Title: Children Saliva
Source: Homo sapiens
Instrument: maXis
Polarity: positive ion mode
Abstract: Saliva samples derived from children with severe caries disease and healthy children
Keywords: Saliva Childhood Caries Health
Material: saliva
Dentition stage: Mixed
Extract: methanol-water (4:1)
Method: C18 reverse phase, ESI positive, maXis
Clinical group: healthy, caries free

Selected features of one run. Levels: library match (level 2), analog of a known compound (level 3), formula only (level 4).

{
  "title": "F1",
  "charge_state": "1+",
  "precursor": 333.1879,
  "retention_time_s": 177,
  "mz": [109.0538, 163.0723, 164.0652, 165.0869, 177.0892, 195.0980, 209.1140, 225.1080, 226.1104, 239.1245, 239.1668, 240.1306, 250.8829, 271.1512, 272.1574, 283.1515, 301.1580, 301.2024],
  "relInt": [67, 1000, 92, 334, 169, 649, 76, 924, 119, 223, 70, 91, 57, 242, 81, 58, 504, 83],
  "annotation": ["", "", "", "C5H13N2O4+", "", "C6H15N2O5+", "C7H17N2O5+", "", "", "C9H15N6O2+ (loss of C3H10O3)", "", "", "", "C10H19N6O3+ (loss of C2H6O2)", "", "C11H19N6O3+ (loss of CH6O2)", "", ""]
}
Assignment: Ion C12H25N6O5+, likely [M+H]+ of C12H24N6O5; structure open. Confidence 0.94.
Candidates for C12H24N6O5 [M+H]+, with the chance of each: 0.47 COCN(COC)c1nc(NCO)nc(N(COC)COC)n1; 0.30 COCNc1nc(N(CO)COC)nc(N(COC)COC)n1; 0.23 other

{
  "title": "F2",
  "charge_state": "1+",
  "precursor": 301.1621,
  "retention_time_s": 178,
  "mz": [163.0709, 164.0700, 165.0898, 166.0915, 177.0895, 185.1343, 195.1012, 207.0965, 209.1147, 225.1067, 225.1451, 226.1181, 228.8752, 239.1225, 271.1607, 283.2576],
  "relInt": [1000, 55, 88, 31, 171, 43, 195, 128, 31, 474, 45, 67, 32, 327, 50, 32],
  "annotation": ["C5H11N2O4+", "", "", "", "C9H11N3O+•", "", "C9H13N3O2+•", "", "", "", "C9H17N6O+ (loss of C2H4O3)", "C10H16N3O3+ (loss of CH5N3O)", "", "", "", ""]
}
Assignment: Ion C11H21N6O4+, likely [M+H]+ of C11H20N6O4; structure open. Confidence 0.93.
Candidates, with the chance of each: 0.18 COCNc1nc(N(CO)COC)nc(N(CO)COC)n1 as [M+H-H2O]+; 0.07 COCNc1nc(NC(C)=O)nc(N(COC)COC)n1 as [M+H]+; 0.06 COCN(CO)c1nc(NCO)nc(N(COC)COC)n1 as [M+H-H2O]+; 0.04 COCNc1nc(N(C)COC)nc(N(C=O)COC)n1 as [M+H]+; 0.65 other

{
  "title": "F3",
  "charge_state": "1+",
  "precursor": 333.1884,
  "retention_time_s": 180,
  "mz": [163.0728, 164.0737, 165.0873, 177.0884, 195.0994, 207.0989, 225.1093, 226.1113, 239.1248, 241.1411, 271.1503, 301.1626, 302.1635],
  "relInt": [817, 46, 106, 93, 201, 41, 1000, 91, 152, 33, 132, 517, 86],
  "annotation": ["C6H7N6+", "", "", "C7H9N6+", "C9H13N3O2+•", "", "C10H15N3O3+•", "", "C9H15N6O2+ (loss of C3H10O3)", "", "C10H19N6O3+ (loss of C2H6O2)", "C11H21N6O4+ (loss of CH4O)", ""]
}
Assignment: Ion C12H25N6O5+, likely [M+H]+ of C12H24N6O5; structure open. Confidence 0.96.
Candidates for C12H24N6O5 [M+H]+, with the chance of each: 0.47 COCN(COC)c1nc(NCO)nc(N(COC)COC)n1; 0.30 COCNc1nc(N(CO)COC)nc(N(COC)COC)n1; 0.23 other

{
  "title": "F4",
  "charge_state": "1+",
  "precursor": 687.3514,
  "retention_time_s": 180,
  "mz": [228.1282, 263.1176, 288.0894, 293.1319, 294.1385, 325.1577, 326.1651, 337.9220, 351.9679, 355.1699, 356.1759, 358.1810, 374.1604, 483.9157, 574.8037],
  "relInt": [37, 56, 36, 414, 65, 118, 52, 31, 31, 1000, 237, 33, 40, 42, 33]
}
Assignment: Ion C24H48N12NaO10+, likely [2M+Na]+ of C12H24N6O5; structure open. Another ion of the same compound would help confirm this. Confidence 0.90.

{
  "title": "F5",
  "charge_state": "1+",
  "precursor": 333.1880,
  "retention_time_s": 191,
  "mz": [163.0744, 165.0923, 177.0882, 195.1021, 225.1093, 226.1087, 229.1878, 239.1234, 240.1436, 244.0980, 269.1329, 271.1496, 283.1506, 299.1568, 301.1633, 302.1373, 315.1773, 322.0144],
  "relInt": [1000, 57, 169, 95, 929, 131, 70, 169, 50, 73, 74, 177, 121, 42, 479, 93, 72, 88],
  "annotation": ["", "", "C7H9N6+", "", "C10H15N3O3+•", "", "", "C9H15N6O2+ (loss of C3H10O3)", "", "", "", "C10H19N6O3+ (loss of C2H6O2)", "C11H19N6O3+ (loss of CH6O2)", "", "C11H21N6O4+ (loss of CH4O)", "", "C12H23N6O4+ (loss of H2O)", ""]
}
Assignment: Ion C12H25N6O5+, likely [M+H]+ of C12H24N6O5; structure open. Confidence 0.94.
Candidates for C12H24N6O5 [M+H]+, with the chance of each: 0.47 COCN(COC)c1nc(NCO)nc(N(COC)COC)n1; 0.30 COCNc1nc(N(CO)COC)nc(N(COC)COC)n1; 0.23 other

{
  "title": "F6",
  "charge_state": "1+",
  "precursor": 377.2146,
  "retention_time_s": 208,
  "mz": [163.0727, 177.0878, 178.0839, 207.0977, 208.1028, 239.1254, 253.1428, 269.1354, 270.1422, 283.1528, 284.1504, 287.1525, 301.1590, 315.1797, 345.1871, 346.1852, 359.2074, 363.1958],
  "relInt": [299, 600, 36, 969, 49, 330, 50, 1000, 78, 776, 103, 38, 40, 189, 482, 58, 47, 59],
  "annotation": ["C6H7N6+", "", "", "", "", "C11H17N3O3+•", "", "C12H19N3O4+•", "", "", "", "", "", "", "", "", "", ""]
}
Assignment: Level 3: C14H28N6O6 | [M+H]+ | COCN(CO)c1nc(N(COC)COC)nc(N(COC)COC)n1 or isomer

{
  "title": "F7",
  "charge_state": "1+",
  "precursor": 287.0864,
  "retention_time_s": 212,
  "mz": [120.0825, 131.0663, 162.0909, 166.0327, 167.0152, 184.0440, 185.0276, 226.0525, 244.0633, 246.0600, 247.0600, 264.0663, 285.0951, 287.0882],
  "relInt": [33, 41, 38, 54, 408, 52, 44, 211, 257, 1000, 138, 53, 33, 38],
  "annotation": ["", "", "", "", "C8H7O2S+", "C5H11FNO3S+", "C8H9O3S+", "C10H12NO3S+ (loss of C2H4FN)", "", "C10H13FNO3S+ (loss of C2H3N)", "", "", "", "precursor"]
}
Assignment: Composition C12H16FN2O3S+; not identified further. Another ion of the same compound would help confirm this. Confidence 0.95.

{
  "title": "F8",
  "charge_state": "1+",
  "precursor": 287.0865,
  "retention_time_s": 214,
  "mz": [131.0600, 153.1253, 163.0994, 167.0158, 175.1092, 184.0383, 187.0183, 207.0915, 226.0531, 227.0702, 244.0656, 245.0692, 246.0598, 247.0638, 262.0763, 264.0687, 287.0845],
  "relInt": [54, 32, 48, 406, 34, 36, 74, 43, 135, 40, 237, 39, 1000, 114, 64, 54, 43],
  "annotation": ["C8H7N2+", "", "", "C8H7O2S+", "", "", "C6H7N2O3S+", "C11H12FN2O+ (loss of CH4O2S)", "C10H12NO3S+ (loss of C2H4FN)", "", "", "", "C10H13FNO3S+ (loss of C2H3N)", "", "", "", "precursor"]
}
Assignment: Composition C12H16FN2O3S+; not identified further. Another ion of the same compound would help confirm this. Confidence 0.96.

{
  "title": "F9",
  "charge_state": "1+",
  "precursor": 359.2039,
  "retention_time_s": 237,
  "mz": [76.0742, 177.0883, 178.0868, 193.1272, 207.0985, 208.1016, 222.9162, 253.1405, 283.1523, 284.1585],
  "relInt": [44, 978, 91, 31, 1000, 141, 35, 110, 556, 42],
  "annotation": ["", "C7H9N6+", "C10H12NO2+", "", "C7H15N2O5+", "", "", "C10H17N6O2+", "", ""]
}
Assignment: Composition C14H27N6O5+; not identified further. Class: Organonitrogen compounds. Confidence 0.97.
Candidates for C14H28N6O6 [M+H-H2O]+, with the chance of each: 0.30 COCN(CO)c1nc(N(COC)COC)nc(N(COC)COC)n1; 0.70 other

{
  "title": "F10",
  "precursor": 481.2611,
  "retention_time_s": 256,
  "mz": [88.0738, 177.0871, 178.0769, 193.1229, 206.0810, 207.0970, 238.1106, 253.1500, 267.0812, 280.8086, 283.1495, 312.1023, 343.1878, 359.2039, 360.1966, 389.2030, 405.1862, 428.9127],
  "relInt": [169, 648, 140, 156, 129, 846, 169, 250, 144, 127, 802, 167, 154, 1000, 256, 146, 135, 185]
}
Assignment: Unknown.

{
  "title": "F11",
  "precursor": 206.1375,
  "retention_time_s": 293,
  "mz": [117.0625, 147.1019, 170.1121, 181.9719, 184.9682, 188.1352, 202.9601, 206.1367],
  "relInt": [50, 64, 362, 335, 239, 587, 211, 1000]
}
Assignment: No annotation.

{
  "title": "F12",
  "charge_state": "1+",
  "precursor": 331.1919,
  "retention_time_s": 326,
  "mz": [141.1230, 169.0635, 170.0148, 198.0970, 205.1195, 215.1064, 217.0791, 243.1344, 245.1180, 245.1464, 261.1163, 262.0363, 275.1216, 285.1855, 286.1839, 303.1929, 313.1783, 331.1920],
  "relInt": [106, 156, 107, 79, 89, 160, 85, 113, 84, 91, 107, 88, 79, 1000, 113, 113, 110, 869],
  "annotation": ["", "C12H9O+", "", "", "", "C14H15O2+", "", "", "C15H17O3+ (loss of C5H10O)", "", "", "", "", "C19H25O2+ (loss of CH2O2)", "", "", "C20H25O3+ (loss of H2O)", "precursor"]
}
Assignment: Ion C20H27O4+, likely [M+H]+ of C20H26O4; structure open. Class: Prenol lipids. Confidence 0.93.
Candidates for C20H26O4 [M+H]+, with the chance of each: 0.32 Carnosol, CC(C)c1cc2c(c(O)c1O)C13CCCC(C)(C)C1CC2OC3=O; 0.04 CC(C)c1cc(O)c2c(c1O)C1CC3C(C)(C)CCCC23C(=O)O1; 0.64 other

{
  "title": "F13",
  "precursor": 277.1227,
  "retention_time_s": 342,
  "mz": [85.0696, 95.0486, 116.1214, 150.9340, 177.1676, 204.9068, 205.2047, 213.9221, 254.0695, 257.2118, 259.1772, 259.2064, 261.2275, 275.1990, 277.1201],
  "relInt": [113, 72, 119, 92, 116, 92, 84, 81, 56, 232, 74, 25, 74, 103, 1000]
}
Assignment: No confident match or formula.

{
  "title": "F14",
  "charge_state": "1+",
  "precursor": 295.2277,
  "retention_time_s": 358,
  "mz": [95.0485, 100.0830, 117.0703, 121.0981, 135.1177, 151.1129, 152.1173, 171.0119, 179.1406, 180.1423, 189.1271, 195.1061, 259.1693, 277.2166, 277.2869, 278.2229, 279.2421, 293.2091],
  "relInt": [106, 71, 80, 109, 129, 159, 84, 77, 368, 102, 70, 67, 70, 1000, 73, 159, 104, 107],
  "annotation": ["C6H7O+", "", "C9H9+", "", "C10H15+", "", "", "", "", "", "", "", "", "C18H29O2+ (loss of H2O)", "", "C18H30O2+•", "", ""]
}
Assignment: Ion C18H31O3+, likely [M+H]+ of C18H30O3; structure open. Class: Fatty Acyls. Confidence 0.97.

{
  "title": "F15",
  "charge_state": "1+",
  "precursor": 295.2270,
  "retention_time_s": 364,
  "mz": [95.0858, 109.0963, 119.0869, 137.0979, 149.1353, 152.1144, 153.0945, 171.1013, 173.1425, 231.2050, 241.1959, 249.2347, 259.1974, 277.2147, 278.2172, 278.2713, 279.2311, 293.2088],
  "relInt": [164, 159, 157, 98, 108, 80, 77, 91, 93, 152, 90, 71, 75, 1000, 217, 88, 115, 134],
  "annotation": ["C7H11+", "", "", "", "", "", "", "C9H15O3+", "", "", "C18H25+ (loss of 3 H2O)", "", "", "C18H29O2+ (loss of H2O)", "", "", "", ""]
}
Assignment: Composition C18H31O3+; not identified further. Confidence 1.00.

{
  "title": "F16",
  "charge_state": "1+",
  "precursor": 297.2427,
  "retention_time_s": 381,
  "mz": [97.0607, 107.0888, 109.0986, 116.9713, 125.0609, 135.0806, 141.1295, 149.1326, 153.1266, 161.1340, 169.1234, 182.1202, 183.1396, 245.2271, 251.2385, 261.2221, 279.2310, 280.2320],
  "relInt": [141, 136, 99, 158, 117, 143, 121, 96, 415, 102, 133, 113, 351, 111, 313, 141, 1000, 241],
  "annotation": ["", "", "", "", "", "C9H11O+", "", "C11H17+", "C10H17O+", "", "C10H17O2+", "", "", "", "C17H31O+ (loss of CH2O2)", "C18H29O+ (loss of 2 H2O)", "C18H31O2+ (loss of H2O)", ""]
}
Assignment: Composition C18H33O3+; not identified further. Confidence 0.99.

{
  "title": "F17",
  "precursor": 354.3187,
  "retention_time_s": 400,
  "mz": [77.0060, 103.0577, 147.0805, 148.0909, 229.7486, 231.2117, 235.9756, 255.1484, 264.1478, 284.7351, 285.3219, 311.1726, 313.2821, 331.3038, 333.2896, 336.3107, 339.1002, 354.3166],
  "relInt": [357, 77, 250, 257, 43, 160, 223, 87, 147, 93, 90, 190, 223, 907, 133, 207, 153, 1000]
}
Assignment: Unknown.

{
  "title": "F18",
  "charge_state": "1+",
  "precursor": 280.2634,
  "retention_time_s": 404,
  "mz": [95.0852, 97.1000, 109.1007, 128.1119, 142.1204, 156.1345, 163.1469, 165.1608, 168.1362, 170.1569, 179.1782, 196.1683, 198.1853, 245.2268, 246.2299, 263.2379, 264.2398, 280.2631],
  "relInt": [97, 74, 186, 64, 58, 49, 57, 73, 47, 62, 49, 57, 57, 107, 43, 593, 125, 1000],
  "annotation": ["C7H11+", "C7H13+", "C8H13+", "", "", "", "C12H19+", "", "", "", "C13H23+", "C12H22NO+ (loss of C6H12)", "C12H24NO+ (loss of C6H10)", "C18H29+ (loss of H2O + NH3)", "", "C18H31O+ (loss of NH3)", "", "precursor"]
}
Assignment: Composition C18H34NO+; not identified further. Class: Fatty Acyls. Confidence 0.99.

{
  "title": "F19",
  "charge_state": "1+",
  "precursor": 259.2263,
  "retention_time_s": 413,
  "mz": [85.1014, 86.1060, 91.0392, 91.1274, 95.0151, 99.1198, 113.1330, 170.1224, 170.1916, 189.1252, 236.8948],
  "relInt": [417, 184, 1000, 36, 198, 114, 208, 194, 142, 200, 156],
  "annotation": ["C6H13+", "", "C3H7O3+", "", "", "", "C8H17+", "", "", "", ""]
}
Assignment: Ion C15H31O3+, likely [M+H]+ of C15H30O3; structure open. Confidence 0.95.
Candidates for C15H30O3 [M+H]+, with the chance of each: 0.46 dodecyl 2-hydroxypropanoate, CCCCCCCCCCCCOC(=O)C(C)O; 0.54 other

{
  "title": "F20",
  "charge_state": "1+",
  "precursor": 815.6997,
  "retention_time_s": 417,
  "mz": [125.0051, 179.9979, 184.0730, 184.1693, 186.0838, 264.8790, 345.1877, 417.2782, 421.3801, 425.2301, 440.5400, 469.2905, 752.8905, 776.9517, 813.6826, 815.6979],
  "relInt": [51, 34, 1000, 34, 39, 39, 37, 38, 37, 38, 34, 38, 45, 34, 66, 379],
  "annotation": ["", "", "C5H15NO4P+", "", "", "", "", "", "", "", "", "", "", "", "", "precursor"]
}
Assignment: [M+H]+ of SM 42:1;O2, C47H95N2O6P (rule-based lipid annotation).
